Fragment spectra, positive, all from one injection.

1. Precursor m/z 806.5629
(806.5585,100) "C46H81NO8P+ (precursor)"
(184.0738,19) "C12H10NO+"
(124.9980,14) "C2H6O4P+"
(104.1032,6)
(782.5758,4)
(98.9767,3)
(760.5635,3)
(531.4548,2) "C38H59O+"
(650.2756,2)
(86.0917,2)
Assignment: Level 3: PC 38:6 | C46H80NO8P | [M+H]+. Sum composition; the individual chains are not resolved. Retention time: 9.1 min.

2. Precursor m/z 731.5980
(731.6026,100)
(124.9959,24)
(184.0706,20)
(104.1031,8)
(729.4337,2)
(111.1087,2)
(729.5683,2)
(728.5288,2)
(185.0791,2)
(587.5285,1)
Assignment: [M+H]+ of SM 36:1;O2, C41H83N2O6P (rule-based lipid annotation). Retention time: 9.4 min.

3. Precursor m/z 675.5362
(675.5376,100) "C37H76N2O6P+ (precursor)"
(184.0732,28) "C5H15NO4P+"
(124.9985,22) "C2H6O4P+"
(104.1054,7) "C5H14NO+"
(657.5295,6) "C37H74N2O5P+ loss of H2O"
(535.4572,4)
(98.9835,4) "H4O4P+"
(672.4039,3)
(658.5348,3)
(417.2470,2)
Assignment: Lipid: SM 32:1;O2 (C37H75N2O6P, [M+H]+). Retention time: 8.8 min.

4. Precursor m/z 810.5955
(184.0727,100) "C5H15NO4P+"
(155.0956,79)
(124.9953,77)
(758.5450,73) "C45H77NO6P+ loss of CH8O2"
(136.0680,69)
(380.1815,65)
(299.1754,61) "C16H28O3P+"
(98.9834,56) "H4O4P+"
(76.0010,55)
(650.4507,55) "C37H65NO6P+"
Assignment: PC 38:4, C46H84NO8P, [M+H]+; phosphatidylcholine by its class-specific fragments. Retention time: 8.2 min.

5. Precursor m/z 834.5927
(834.5995,100) "C48H85NO8P+ (precursor)"
(125.0005,40)
(576.5204,33)
(575.5248,24)
(577.5144,23) "C37H69O4+"
(184.0734,21) "C12H10NO+"
(104.1042,19)
(137.1349,17)
(832.8233,10)
(756.5670,9) "C46H79NO5P+ loss of C2H6O3"
Assignment: PC 40:6, C48H84NO8P, [M+H]+; phosphatidylcholine by its class-specific fragments. Retention time: 10.0 min.

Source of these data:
Acquired on: micrOTOF-Q II
Study design: Cells infected with SARS-CoV-2 are studied by metabolomics and lipidomics using HPLC-MS to find biomarkers of the inflammatory condition.
Run type: blank
Title: Study on the metabolomics and lipidomics approach of cells infected by SARS-CoV-2 virus
Accession: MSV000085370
